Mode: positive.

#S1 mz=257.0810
169.0648: 5 = C12H9O+ (loss of C3H4O3); 171.0805: 2 = C12H11O+ (loss of C3H2O3); 183.0805: 3 = C13H11O+ (loss of C2H2O3); 187.0755: 2 = C12H11O2+ (loss of C3H2O2); 195.0808: 1 = C14H11O+ (loss of CH2O3); 197.0598: 6 = C13H9O2+ (loss of C2H4O2); 198.0675: 5 = C13H10O2+•; 201.0911: 11 = C13H13O2+ (loss of C2O2);
203.0705: 2 = C12H11O3+ (loss of C3H2O); 211.0754: 10 = C14H11O2+ (loss of CH2O2); 214.0625: 3 = C13H10O3+•; 215.0701: 3 = C13H11O3+ (loss of C2H2O); 225.0547: 4 = C14H9O3+ (loss of CH4O); 229.0860: 16 = C14H13O3+ (loss of CO); 239.0702: 9 = C15H11O3+ (loss of H2O); 242.0573: 3 = C14H10O4+•;
243.0651: 3 = C14H11O4+ (loss of CH2); 257.0808: 100 = precursor
Assignment: The ion is C15H13O4+. Possibly formed in the source. Retention time: 230 s.

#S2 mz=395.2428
109.1012: 46 = C8H13+; 119.0856: 37 = C9H11+; 121.1012: 44; 123.0441: 61 = C7H7O2+; 139.0391: 46 = C7H7O3+; 145.1012: 58 = C11H13+; 153.0547: 83 = C8H9O3+; 187.1482: 75 = C14H19+;
189.1639: 45 = C14H21+; 205.1588: 33 = C14H21O+; 241.1224: 40; 249.1245: 34; 309.1849: 47 = C21H25O2+ (loss of CH10O4); 327.1954: 66 = C21H27O3+ (loss of CH8O3); 341.2108: 48 = C22H29O3+ (loss of 3 H2O); 359.2218: 100 = C22H31O4+ (loss of 2 H2O);
377.2332: 39 = C22H33O5+ (loss of H2O); 395.2449: 55 = precursor
Assignment: The ion is C22H35O6+. Likely class: Prenol lipids. Retention time: 230 s.

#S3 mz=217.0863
129.0699: 5 = C10H9+ (loss of C3H4O3); 131.0856: 3; 156.1385: 2; 157.0649: 3 = C11H9O+ (loss of C2H4O2); 158.0727: 3; 161.0961: 5 = C11H13O+ (loss of C2O2); 171.0804: 2; 174.0676: 15 = C11H10O2+•;
175.0753: 11 = C11H11O2+ (loss of C2H2O); 185.0599: 3; 186.0675: 2; 188.0831: 5; 189.0911: 73 = C12H13O2+ (loss of CO); 190.0946: 5; 199.0755: 5 = C13H11O2+ (loss of H2O); 202.0624: 2;
217.0857: 100 = precursor
Assignment: The ion is C13H13O3+. Retention time: 230 s.

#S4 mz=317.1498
120.0809: 15 = C8H10N+; 148.0757: 100 = C9H10NO+; 149.0792: 5; 152.0706: 2; 257.0801: 3; 299.1390: 13 = C17H19N2O3+ (loss of H2O); 317.1514: 2 = precursor
Assignment: Tentative composition C17H21N2O4+. Retention time: 231 s.

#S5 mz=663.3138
163.0365: 6 = C7H8NaO3+; 203.1043: 14 = C11H16NaO2+; 343.1513: 100 = C18H24NaO5+; 344.1547: 11
Assignment: The ion is C36H48NaO10+. Retention time: 231 s.

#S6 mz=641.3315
84.0809: 6; 102.0915: 19; 121.1012: 4; 123.0441: 6 = C7H7O2+; 123.1169: 6 = C9H15+; 145.1014: 5 = C11H13+; 161.0961: 4 = C11H13O+; 163.1118: 15 = C11H15O+;
181.1225: 14 = C11H17O2+; 202.1079: 5; 216.1232: 6; 257.1537: 6 = C17H21O2+; 258.1711: 5; 267.1382: 13 = C18H19O2+; 285.1489: 18 = C18H21O3+; 303.1591: 24 = C18H23O4+;
321.1696: 100 = C18H25O5+; 322.1731: 10
Assignment: The ion is C36H49O10+. Retention time: 232 s.

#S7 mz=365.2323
95.0492: 20 = C6H7O+; 109.1013: 25 = C8H13+; 119.0856: 23 = C9H11+; 121.1012: 31; 123.0441: 34 = C7H7O2+; 133.1013: 12 = C10H13+; 141.0547: 30 = C7H9O3+; 145.1012: 14 = C11H13+;
147.1169: 25 = C11H15+; 187.1482: 18 = C14H19+; 189.1639: 67 = C14H21+; 207.1744: 11 = C14H23O+; 221.1171: 23 = C13H17O3+; 243.1380: 16; 311.2005: 28 = C21H27O2+ (loss of 3 H2O); 329.2110: 100 = C21H29O3+ (loss of 2 H2O);
330.2145: 12; 347.2216: 59 = C21H31O4+ (loss of H2O)
Assignment: The ion is C21H33O5+. Retention time: 232 s.

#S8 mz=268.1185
80.0495: 11 = C5H6N+; 101.0598: 21 = C5H9O2+; 108.0444: 28 = C6H6NO+; 136.0619: 12; 138.0551: 16 = C7H8NO2+; 150.0914: 56 = C9H12NO+; 162.0914: 71 = C10H12NO+; 163.0729: 11;
180.1020: 79 = C10H14NO2+ (loss of C3H4O3); 190.0864: 16 = C11H12NO2+ (loss of C2H6O3); 197.0447: 12 = C9H9O5+ (loss of C4H9N); 208.0970: 100 = C11H14NO3+ (loss of C2H4O2); 221.0810: 29 = C12H13O4+ (loss of CH5NO); 222.1126: 67 = C12H16NO3+ (loss of CH2O2); 225.0314: 17; 226.1078: 28 = C11H16NO4+ (loss of C2H2O);
249.0760: 35; 268.1180: 20 = precursor
Assignment: Likely formula C13H17NO5 ([M+H]+, ion C13H18NO5+). Retention time: 232 s.
Candidates for C13H17NO5 [M+H]+, with the chance of each: CC(=O)OCc1ccc(C=O)n1CCCCC(=O)O (in silico), p=0.09; CC(=O)OCC(=O)c1cccn1CC(C)OC(C)=O, p=0.03; none of these, p=0.88

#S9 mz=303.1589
113.0598: 30 = C6H9O2+; 123.0441: 17 = C7H7O2+; 145.1013: 12 = C11H13+; 161.0962: 14 = C11H13O+; 163.1118: 30 = C11H15O+; 203.0702: 8 = C12H11O3+; 229.0858: 8 = C14H13O3+ (loss of C4H10O); 231.0653: 100 = C13H11O4+ (loss of C5H12);
232.0687: 11; 257.0451: 32; 257.0810: 8; 257.1543: 10 = C17H21O2+ (loss of CH2O2); 259.0607: 8; 267.1382: 13 = C18H19O2+ (loss of 2 H2O); 275.0570: 13; 285.0752: 10;
285.1489: 21 = C18H21O3+ (loss of H2O); 303.1593: 47 = precursor
Assignment: The ion is C18H23O4+. Retention time: 233 s.

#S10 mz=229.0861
141.0699: 1 = C11H9+ (loss of C3H4O3); 158.0725: 1; 169.0647: 3 = C12H9O+ (loss of C2H4O2); 170.0724: 1; 171.0437: 1; 173.0962: 2 = C12H13O+ (loss of C2O2); 183.0806: 1 = C13H11O+ (loss of CH2O2); 186.0675: 2;
187.0752: 1 = C12H11O2+ (loss of C2H2O); 196.0517: 1; 197.0598: 3 = C13H9O2+ (loss of CH4O); 198.0674: 4 = C13H10O2+•; 201.0910: 25 = C13H13O2+ (loss of CO); 202.0943: 2; 211.0753: 12 = C14H11O2+ (loss of H2O); 212.0789: 1;
214.0624: 3 = C13H10O3+•; 229.0858: 100 = precursor
Assignment: The ion is C14H13O3+. Retention time: 233 s.

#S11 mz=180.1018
55.0546: 6 = C4H7+; 80.0495: 28 = C5H6N+; 83.0492: 5 = C5H7O+ (loss of C5H7NO); 93.0700: 4 = C7H9+ (loss of C3H5NO2); 94.0652: 3 = C6H8N+ (loss of C4H6O2); 101.0598: 14 = C5H9O2+ (loss of C5H5N); 120.0445: 43 = C7H6NO+ (loss of C3H8O); 121.0648: 8 = C8H9O+ (loss of C2H5NO);
121.1012: 6; 135.0804: 4 = C9H11O+ (loss of CH3NO); 138.0551: 7 = C7H8NO2+ (loss of C3H6); 150.0914: 20 = C9H12NO+ (loss of CH2O); 152.0618: 7; 152.1069: 3 = C9H14NO+ (loss of CO); 153.0701: 4; 162.0540: 4;
163.0753: 3 = C10H11O2+ (loss of NH3); 180.1020: 100 = precursor
Assignment: The ion is C10H14NO2+. Retention time: 234 s.

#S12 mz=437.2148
72.0827: 3; 291.1705: 9; 299.0710: 4; 307.0087: 3; 309.0235: 2; 316.0729: 5; 317.0779: 3; 317.1724: 13 = C17H26NaO4+;
318.0795: 3; 319.1589: 5; 357.2035: 7 = C20H30NaO4+ (loss of CH4O4); 373.1987: 5 = C20H30NaO5+ (loss of CH2O2 + H2O); 401.1935: 34; 402.1970: 5; 418.1875: 3; 419.2037: 100 = C21H32NaO7+ (loss of H2O);
420.2069: 15; 437.2108: 49 = precursor
Assignment: Likely formula C21H34O8 ([M+Na]+, ion C21H34NaO8+). Retention time: 236 s.

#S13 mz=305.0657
113.0597: 15; 191.0703: 27 = C11H11O3+; 213.0547: 30 = C13H9O3+ (loss of C2H4O4); 215.0704: 6 = C13H11O3+ (loss of C2H2O4); 217.0858: 6 = C13H13O3+ (loss of C2O4); 219.0652: 100 = C12H11O4+ (loss of C3H2O3); 220.0686: 8; 221.0446: 5 = C11H9O5+ (loss of C4H4O2);
235.0601: 8 = C12H11O5+ (loss of C3H2O2); 243.0653: 25 = C14H11O4+ (loss of CH2O3); 245.0445: 17 = C13H9O5+ (loss of C2H4O2); 259.0604: 7 = C14H11O5+ (loss of CH2O2); 261.0758: 46 = C14H13O5+ (loss of CO2); 262.0792: 4; 263.0551: 25 = C13H11O6+ (loss of C2H2O); 269.0446: 21 = C15H9O5+ (loss of 2 H2O);
287.0551: 10 = C15H11O6+ (loss of H2O); 305.0664: 21 = precursor
Assignment: The ion is C15H13O7+. Retention time: 238 s.

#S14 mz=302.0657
191.0702: 2; 217.0857: 3; 228.0655: 5 = C13H10NO3+ (loss of C2H2O3); 231.0652: 21 = C13H11O4+ (loss of C2HNO2); 241.0368: 2; 255.0677: 2; 256.0603: 6 = C14H10NO4+ (loss of CH2O2); 257.0442: 8 = C14H9O5+ (loss of CH3NO);
259.0497: 2; 259.0584: 2; 261.0760: 16; 273.0759: 8; 274.0760: 3; 283.0601: 9; 284.0554: 100 = C15H10NO5+ (loss of H2O); 285.0546: 8;
302.0663: 99 = precursor
Assignment: Likely formula C15H11NO6 ([M+H]+, ion C15H12NO6+). Retention time: 238 s.

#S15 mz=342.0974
115.0543: 3; 123.0441: 2; 133.0649: 5 = C9H9O+; 143.0494: 3; 147.0442: 9 = C9H7O2+; 161.0598: 10 = C10H9O2+; 163.0366: 7; 171.0441: 7 = C11H7O2+;
176.0683: 3; 189.0547: 100 = C11H9O3+; 190.0582: 7; 201.0888: 20; 202.0922: 3; 203.1047: 7; 230.0787: 3; 238.0530: 2;
262.0793: 2
Assignment: The ion is C18H16NO6+. Likely class: Benzene and substituted derivatives. Retention time: 239 s.

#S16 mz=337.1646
87.0441: 69 = C4H7O2+; 99.0442: 26 = C5H7O2+; 115.0391: 27 = C5H7O3+; 119.0856: 57 = C9H11+; 133.1012: 41 = C10H13+; 161.0962: 100 = C11H13O+; 177.1275: 76 = C12H17O+; 179.1067: 67 = C11H15O2+;
213.1275: 24 = C15H17O+; 237.1278: 25 = C17H17O+; 240.9671: 46; 241.1225: 49 = C16H17O2+ (loss of C2H8O4); 255.1380: 46 = C17H19O2+ (loss of CH6O4); 273.1485: 35 = C17H21O3+ (loss of CH2O2 + H2O); 283.1330: 71 = C18H19O3+ (loss of 3 H2O); 301.1434: 91 = C18H21O4+ (loss of 2 H2O);
319.1536: 73 = C18H23O5+ (loss of H2O); 337.1622: 47 = precursor
Assignment: Likely formula C18H24O6 ([M+H]+, ion C18H25O6+). Retention time: 239 s.
Candidates for C18H24O6 [M+H]+, with the chance of each: Dihydrotetrodecamycin, CC1OC(=O)C2=C1OC1C(O)C3(O)CCCCC3C(C)(C2=O)C1C, p=0.05; CC(CCC(=O)O)C1=CCC2(C)OC3=C(CC12)C(=O)C(O)CC3O (in silico), p=0.03; none of these, p=0.92

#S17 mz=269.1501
84.0808: 7 = C5H10N+; 86.0965: 8 = C5H12N+; 96.0808: 29 = C6H10N+; 98.0965: 4; 132.1021: 7 = C6H14NO2+; 138.0187: 10 = C6H4NO3+; 163.0729: 4; 167.1544: 8 = C10H19N2+;
177.0886: 4; 195.1494: 64 = C11H19N2O+ (loss of C2H2O3); 196.1528: 4; 213.0547: 7; 223.1443: 44 = C12H19N2O2+ (loss of CH2O2); 224.1476: 3; 225.0314: 6; 241.1548: 100 = C12H21N2O3+ (loss of CO);
242.1581: 7; 269.1501: 33 = precursor
Assignment: The ion is C13H21N2O4+. Retention time: 240 s.

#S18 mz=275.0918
69.0336: 6 = C4H5O+; 169.0647: 2; 197.0598: 4; 198.0676: 5; 201.0911: 12 = C13H13O2+ (loss of C2H2O3); 211.0755: 7 = C14H11O2+ (loss of CH2O2 + H2O); 213.0911: 5 = C14H13O2+ (loss of CH2O3); 215.0702: 3;
229.0860: 23 = C14H13O3+ (loss of CH2O2); 231.1015: 6 = C14H15O3+ (loss of CO2); 239.0703: 14 = C15H11O3+ (loss of 2 H2O); 257.0808: 100 = C15H13O4+ (loss of H2O); 258.0843: 9; 275.0916: 35 = precursor
Assignment: The ion is C15H15O5+. Likely class: Benzopyrans. Retention time: 240 s.

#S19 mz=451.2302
102.0914: 2; 120.0808: 8; 130.0500: 2; 162.0220: 4; 185.0421: 3; 255.0652: 5; 273.0759: 24; 274.0791: 3;
285.0759: 3; 287.0915: 13; 357.2036: 3; 401.1936: 11; 415.1028: 4; 415.2121: 2; 416.1107: 2; 433.2201: 90 = C22H34NaO7+ (loss of H2O);
434.2232: 13; 451.2308: 100 = precursor
Assignment: Likely formula C22H36O8 ([M+Na]+, ion C22H36NaO8+). Retention time: 241 s.

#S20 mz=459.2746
121.0649: 6 = C8H9O+; 123.0805: 8 = C8H11O+; 173.0962: 6 = C12H13O+; 233.1534: 6 = C15H21O2+; 309.1848: 7 = C21H25O2+; 327.1955: 36 = C21H27O3+; 328.1992: 5; 355.1907: 7 = C22H27O4+;
365.2111: 5 = C24H29O3+ (loss of C3H10O3); 373.2018: 5 = C22H29O5+ (loss of C5H10O); 387.2323: 5 = C27H31O2+ (loss of H8O4); 405.2424: 28 = C27H33O3+ (loss of 3 H2O); 406.2459: 5; 423.2530: 100 = C27H35O4+ (loss of 2 H2O); 424.2564: 19; 441.2634: 63 = C27H37O5+ (loss of H2O);
442.2668: 12; 459.2746: 47 = precursor
Assignment: The ion is C27H39O6+. Likely class: Steroids and steroid derivatives. Retention time: 241 s.

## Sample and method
Organism: Alternaria
Acquired on: Q Exactive
This injection: method: C18 reverse phase, positive ESI, Q Exactive; time: 3 weeks; extract: ethyl acetate; material: fungal culture extract
Data set: Chemical and Genetic Fungal Diversity
Tags: LCMS, ALTERNARIA
